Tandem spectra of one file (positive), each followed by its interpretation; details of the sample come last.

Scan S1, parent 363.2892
81.0705 [999] = C6H9+
67.0550 [917] = C5H7+
93.0704 [855] = C7H9+
95.0860 [799] = C7H11+
107.0860 [502] = C8H11+
79.0549 [480] = C6H7+
69.0706 [430] = C5H9+
363.2902 [390] = C23H39O3+ (precursor)
121.1014 [341] = C9H13+
109.1017 [319] = C8H13+
91.0548 [305] = C7H7+
55.0550 [276] = C4H7+
105.0704 [245] = C8H9+
119.0859 [224] = C9H11+
Call: Ion formula C23H39O3+; adduct and structure open. Possibly formed in the source. (p = 1.00). Eluted at 16.3 min.

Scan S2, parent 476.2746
433.2330 [999] = C19H39NaO7P+ (C2H5N lost)
313.2738 [455]
120.9664 [195]
415.2229 [186] = C19H37NaO6P+ (C2H7NO lost)
195.0032 [155] = C3H9NaO6P+
184.0732 [65]
353.2665 [61] = C19H38NaO4+
145.9982 [60] = C2H6NNaO3P+
176.9925 [41] = C3H7NaO5P+
164.0088 [35] = C2H8NNaO4P+
Call: C21H44NO7P, seen as [M+Na]+: LPE 16:0. Class: lysophosphatidylethanolamine. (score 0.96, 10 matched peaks). Eluted at 16.4 min.

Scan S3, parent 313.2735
313.2739 [999] = C19H37O3+ (precursor)
57.0707 [667] = C4H9+
71.0862 [548] = C5H11+
85.1018 [362] = C6H13+
95.0860 [260] = C7H11+
81.0706 [176] = C6H9+
109.1015 [168] = C8H13+
83.0860 [163] = C6H11+
57.0343 [139] = C3H5O+
69.0706 [130] = C5H9+
97.1016 [100] = C7H13+
67.0550 [96] = C5H7+
123.1172 [69] = C9H15+
55.0550 [52] = C4H7+
Call: Ion formula C19H37O3+; adduct and structure open. Possibly formed in the source. (p = 1.00). Eluted at 16.4 min.

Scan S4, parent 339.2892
69.0706 [999] = C5H9+
83.0861 [876] = C6H11+
95.0860 [775] = C7H11+
97.1016 [625] = C7H13+
81.0705 [598] = C6H9+
339.2894 [482] = C21H39O3+ (precursor)
57.0343 [479] = C3H5O+
55.0550 [444] = C4H7+
57.0707 [440] = C4H9+
67.0550 [403] = C5H7+
109.1015 [384] = C8H13+
121.1014 [341] = C9H13+
135.1169 [278] = C10H15+
71.0862 [237] = C5H11+
Call: Ion formula C21H39O3+; adduct and structure open. Likely class: Glycerolipids. (p = 1.00). Eluted at 16.4 min.

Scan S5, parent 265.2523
265.2528 [999] = C18H33O+ (precursor)
95.0860 [806] = C7H11+
83.0862 [655] = C6H11+
69.0706 [652] = C5H9+
97.1016 [645] = C7H13+
81.0705 [585] = C6H9+
109.1017 [447] = C8H13+
135.1170 [425] = C10H15+
67.0549 [365] = C5H7+
121.1016 [359] = C9H13+
55.0550 [289] = C4H7+
247.2431 [209] = C18H31+ (H2O lost)
111.1171 [198] = C8H15+
57.0707 [194] = C4H9+
Call: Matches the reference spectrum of FA 18:1: C18H34O2, ion [M+H-H2O]+. Eluted at 16.4 min.

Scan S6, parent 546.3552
184.0734 [999] = C5H15NO4P+
104.1074 [796] = C5H14NO+
86.0970 [147] = C5H12N+
60.0815 [44] = C3H10N+
124.9999 [34]
Call: lysophosphatidylcholine; LPC 20:3; C28H52NO7P; [M+H]+. Eluted at 16.5 min.

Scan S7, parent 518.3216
104.1074 [999] = C5H14NO+
459.2486 [769] = C21H41NaO7P+ (C3H9N lost)
146.9819 [294] = C2H5NaO4P+
86.0970 [199] = C5H12N+
313.2738 [190]
475.2149 [81]
58.0659 [63]
457.2031 [33]
184.0742 [32]
Call: LPC 16:0, C24H50NO7P, [M+Na]+ (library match). Belongs to lysophosphatidylcholine. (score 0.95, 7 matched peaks). Eluted at 16.5 min.

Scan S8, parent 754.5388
184.0733 [999] = C5H15NO4P+
95.0860 [651] = C7H11+
81.0704 [429] = C6H9+
71.0862 [367] = C5H11+
613.5191 [337]
67.0549 [326] = C5H7+
109.1016 [308] = C8H13+
327.2902 [297] = C20H39O3+
57.0707 [279] = C4H9+
93.0705 [239] = C7H9+
91.0545 [235] = C7H7+
85.1017 [232] = C6H13+
83.0862 [230] = C6H11+
97.1017 [228] = C7H13+
Call: Ion formula C42H77NO8P+; adduct and structure open. Likely class: Glycerophospholipids. (p = 0.98). Eluted at 16.5 min.

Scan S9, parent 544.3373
146.9818 [999] = C2H5NaO4P+
339.2895 [447] = C19H40NaO3+
86.0970 [261] = C5H12N+
485.2641 [96]
184.0734 [80]
104.1074 [48] = C5H14NO+
95.0859 [40] = C7H11+
Call: [M+Na]+ of LPC 18:1, C26H52NO7P. (p = 0.90). Eluted at 16.5 min.

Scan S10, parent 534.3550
184.0735 [999] = C5H15NO4P+
104.1075 [679] = C5H14NO+
86.0970 [119] = C5H12N+
60.0816 [31]
125.0000 [31]
Call: [M+H]+ of LPC 19:2, C27H52NO7P (rule-based lipid annotation). Eluted at 16.6 min.

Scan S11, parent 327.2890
57.0707 [999] = C4H9+
327.2904 [833] = C20H39O3+ (precursor)
71.0862 [813] = C5H11+
95.0861 [660] = C7H11+
85.1017 [569] = C6H13+
98.9845 [561]
81.0707 [513] = C6H9+
83.0862 [432] = C6H11+
109.1018 [426] = C8H13+
57.0342 [410] = C3H5O+
97.1019 [333] = C7H13+
69.0706 [243] = C5H9+
123.1173 [189] = C9H15+
67.0548 [186] = C5H7+
Call: [M+H-H2O]+ of MG 17:0, C20H40O4. (p = 0.93). Eluted at 16.6 min.

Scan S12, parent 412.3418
85.0290 [999] = C4H5O2+
412.3421 [222] = C24H46NO4+ (precursor)
60.0815 [140] = C3H10N+
144.1020 [35]
Call: [M+H]+ of CAR 17:1, C24H45NO4 (rule-based lipid annotation). Eluted at 16.7 min.

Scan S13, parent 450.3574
85.0290 [999] = C4H5O2+
81.0705 [266] = C6H9+
95.0860 [258] = C7H11+
60.0816 [246] = C3H10N+
450.3585 [189] = C27H48NO4+ (precursor)
67.0550 [167] = C5H7+
109.1016 [113] = C8H13+
144.1018 [65] = C7H14NO2+
184.0736 [63]
69.0706 [61] = C5H9+
123.1174 [52] = C9H15+
55.0551 [36]
83.0861 [36]
Call: Ion formula C27H48NO4+; adduct and structure open. Likely class: Fatty Acyls. (p = 1.00). Eluted at 16.7 min.

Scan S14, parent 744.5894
83.0862 [999] = C6H11+
69.0705 [969] = C5H9+
97.1017 [754] = C7H13+
184.0733 [746] = C5H15NO4P+
57.0707 [633] = C4H9+
71.0862 [411] = C5H11+
95.0860 [299] = C7H11+
55.0551 [296] = C4H7+
111.1170 [293] = C8H15+
353.3035 [278]
85.1017 [262] = C6H13+
81.0705 [260] = C6H9+
109.1018 [198] = C8H13+
57.0343 [181] = C3H5O+
Call: Lipid: PC O-34:2 (C42H82NO7P, [M+H]+). Eluted at 16.7 min.

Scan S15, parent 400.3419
85.0290 [999] = C4H5O2+
400.3426 [147] = C23H46NO4+ (precursor)
60.0816 [134] = C3H10N+
341.2687 [35]
Call: Ion formula C23H46NO4+; adduct and structure open. Likely class: Fatty Acyls. (p = 1.00). Eluted at 16.8 min.

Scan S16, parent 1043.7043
184.0734 [999] = C5H15NO4P+
104.1074 [838] = C5H14NO+
522.3558 [207]
504.3450 [123] = C30H48O6+•
86.0969 [72] = C5H12N+
Call: Ion formula C52H105N2O14P2+; adduct and structure open. Likely class: Glycerophospholipids. (p = 0.99). Eluted at 16.8 min.

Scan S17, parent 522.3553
184.0735 [999] = C5H15NO4P+
104.1074 [729] = C5H14NO+
86.0970 [118] = C5H12N+
60.0815 [34]
504.3452 [32]
125.0000 [31]
Call: LPC 18:1, C26H52NO7P, [M+H]+; lysophosphatidylcholine by its class-specific fragments. Eluted at 16.9 min.

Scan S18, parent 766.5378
184.0736 [999] = C5H15NO4P+
341.3050 [913]
95.0860 [518] = C7H11+
81.0705 [422] = C6H9+
57.0707 [414] = C4H9+
71.0863 [329] = C5H11+
91.0548 [292] = C7H7+
79.0549 [286] = C6H7+
85.1019 [280] = C6H13+
93.0704 [253] = C7H9+
131.0860 [224] = C10H11+
67.0549 [224] = C5H7+
109.1015 [204] = C8H13+
119.0863 [198] = C9H11+
Call: Ion formula C43H77NO8P+; adduct and structure open. Likely class: Glycerophospholipids. (p = 1.00). Eluted at 16.9 min.

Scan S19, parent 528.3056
365.3051 [999] = C21H42NaO3+
120.9664 [993]
164.0084 [669] = C2H8NNaO4P+
387.2859 [147]
485.2620 [143]
95.0861 [100] = C7H11+
81.0705 [88] = C6H9+
195.0036 [67] = C3H9NaO6P+
145.9980 [62] = C2H6NNaO3P+
184.0736 [58]
69.0705 [54] = C5H9+
109.1019 [48] = C8H13+
67.0550 [48] = C5H7+
86.0970 [43] = C5H12N+
Call: Ion formula C25H48NNaO7P+; adduct and structure open. Likely class: Glycerophospholipids. (p = 1.00). Eluted at 16.9 min.

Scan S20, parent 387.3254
387.3266 [999] = C26H43O2+ (precursor)
109.1017 [531] = C8H13+
95.0860 [356] = C7H11+
369.3161 [216] = C26H41O+ (H2O lost)
123.1170 [202] = C9H15+
81.0705 [200] = C6H9+
69.0706 [197] = C5H9+
83.0861 [135] = C6H11+
111.1173 [128] = C8H15+
97.1016 [113] = C7H13+
147.0807 [109] = C10H11O+
57.0706 [87] = C4H9+
184.0742 [85]
137.1331 [80] = C10H17+
Call: Ion formula C26H43O2+; adduct and structure open. (p = 0.97). Eluted at 16.9 min.

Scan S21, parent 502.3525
484.3425 [999] = C30H46NO4+ (H2O lost)
438.3374 [215] = C29H44NO2+ (CH2O2 + H2O lost)
466.3319 [176] = C30H44NO3+ (2 H2O lost)
339.2901 [106] = C21H39O3+
459.2487 [83]
184.0734 [75]
348.2294 [75]
120.9666 [64]
92.0371 [54]
484.2244 [54]
456.3470 [48]
410.3391 [44]
420.3246 [43]
393.3033 [41]
Call: Ion formula C30H48NO5+; adduct and structure open. (p = 0.97). Eluted at 17.0 min.

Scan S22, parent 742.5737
184.0736 [999] = C5H15NO4P+
83.0861 [761] = C6H11+
97.1016 [729] = C7H13+
69.0706 [666] = C5H9+
57.0707 [445] = C4H9+
111.1172 [305] = C8H15+
55.0550 [278] = C4H7+
71.0862 [270] = C5H11+
57.0343 [161] = C3H5O+
95.0863 [149] = C7H11+
85.1018 [145] = C6H13+
81.0705 [118] = C6H9+
109.1017 [112] = C8H13+
306.2798 [98] = C20H36NO+
Call: Level 3: PC O-34:3 | C42H80NO7P | [M+H]+. Eluted at 17.0 min.

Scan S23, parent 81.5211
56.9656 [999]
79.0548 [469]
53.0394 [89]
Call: Unknown. Eluted at 17.0 min.

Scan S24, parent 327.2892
327.2895 [999] = C20H39O3+ (precursor)
57.0707 [523] = C4H9+
71.0862 [407] = C5H11+
95.0860 [306] = C7H11+
85.1018 [256] = C6H13+
81.0705 [197] = C6H9+
83.0861 [196] = C6H11+
109.1015 [177] = C8H13+
97.1017 [157] = C7H13+
57.0343 [132] = C3H5O+
69.0706 [115] = C5H9+
67.0550 [87] = C5H7+
123.1170 [65] = C9H15+
55.0551 [60] = C4H7+
Call: Ion formula C20H39O3+; adduct and structure open. (p = 1.00). Eluted at 17.0 min.

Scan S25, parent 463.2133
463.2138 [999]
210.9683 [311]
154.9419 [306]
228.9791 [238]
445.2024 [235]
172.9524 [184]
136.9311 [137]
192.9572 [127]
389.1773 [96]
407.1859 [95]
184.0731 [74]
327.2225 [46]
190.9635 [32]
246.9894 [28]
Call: Unknown. Eluted at 17.0 min.

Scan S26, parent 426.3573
85.0290 [999] = C4H5O2+
426.3585 [153] = C25H48NO4+ (precursor)
60.0816 [126] = C3H10N+
Call: Ion formula C25H48NO4+; adduct and structure open. Likely class: Fatty Acyls. (p = 1.00). Eluted at 17.0 min.

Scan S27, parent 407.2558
155.0105 [999] = C3H8O5P+
95.0860 [327] = C7H11+
98.9847 [241] = H4O4P+
57.0707 [224] = C4H9+
97.1017 [191] = C7H13+
81.0705 [187] = C6H9+
109.1016 [178] = C8H13+
83.0861 [178] = C6H11+
71.0863 [148] = C5H11+
69.0706 [102] = C5H9+
184.0728 [101]
85.1019 [100] = C6H13+
67.0550 [90] = C5H7+
123.1173 [77] = C9H15+
Call: Ion formula C20H40O6P+; adduct and structure open. Likely class: Glycerophospholipids. (p = 0.96). Eluted at 17.0 min.

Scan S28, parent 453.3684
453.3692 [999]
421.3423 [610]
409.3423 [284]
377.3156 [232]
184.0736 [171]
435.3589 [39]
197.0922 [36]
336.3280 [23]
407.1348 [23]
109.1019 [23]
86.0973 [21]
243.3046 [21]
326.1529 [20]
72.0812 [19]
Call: Unknown. Eluted at 17.2 min.

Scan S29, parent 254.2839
254.2844 [999] = C17H36N+ (precursor)
83.0861 [162] = C6H11+
69.0706 [114] = C5H9+
57.0707 [110] = C4H9+
55.0551 [84] = C4H7+
97.1017 [83] = C7H13+
111.1173 [53] = C8H15+
122.0148 [48]
73.0097 [47]
98.9849 [45]
122.8360 [44]
103.0482 [39]
85.1018 [37] = C6H13+
161.0442 [37]
Call: Ion formula C17H36N+; adduct and structure open. (p = 1.00). Eluted at 17.2 min.

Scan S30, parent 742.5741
97.1017 [999] = C7H13+
83.0861 [994] = C6H11+
184.0734 [974] = C5H15NO4P+
69.0706 [933] = C5H9+
57.0707 [502] = C4H9+
71.0862 [386] = C5H11+
111.1173 [378] = C8H15+
55.0551 [322] = C4H7+
81.0704 [230] = C6H9+
95.0860 [229] = C7H11+
85.1018 [206] = C6H13+
57.0343 [204] = C3H5O+
306.2796 [151] = C20H36NO+
109.1016 [124] = C8H13+
Call: Level 3: PC O-34:3 | C42H80NO7P | [M+H]+. Eluted at 17.3 min.

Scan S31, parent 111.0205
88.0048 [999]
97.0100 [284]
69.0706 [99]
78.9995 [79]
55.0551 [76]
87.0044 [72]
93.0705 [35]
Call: Not annotated. Eluted at 17.4 min.

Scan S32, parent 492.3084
351.2893 [999]
320.2947 [162]
62.0607 [117] = C2H8NO+
95.0861 [78] = C7H11+
81.0708 [47] = C6H9+
184.0741 [46]
86.0973 [41]
109.1022 [33]
277.2537 [31]
Call: [M+H]+ of LPE 19:2, C24H46NO7P (rule-based lipid annotation). The chain is known only by its carbons and double bonds. Eluted at 17.4 min.

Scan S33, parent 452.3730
85.0290 [999] = C4H5O2+
452.3734 [177] = C27H50NO4+ (precursor)
60.0815 [142] = C3H10N+
69.0705 [95] = C5H9+
83.0862 [67] = C6H11+
97.1017 [54] = C7H13+
184.0726 [39]
144.1020 [36]
55.0550 [36]
Call: Ion formula C27H50NO4+; adduct and structure open. Likely class: Fatty Acyls. (p = 1.00). Eluted at 17.4 min.

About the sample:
Organism or sample type: Caenorhabditis elegans
Acquired on: Q Exactive HF
Method: MS2 acquisition: top5
Genotype: glo-1 null mutant
Material: worm body (endo-metabolome)
Dataset: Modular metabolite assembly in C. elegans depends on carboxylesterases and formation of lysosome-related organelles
Keywords: metabolomics, C. elegans, carboxylesterase, biosynthesis, Lysosome related organelles, Gut granules
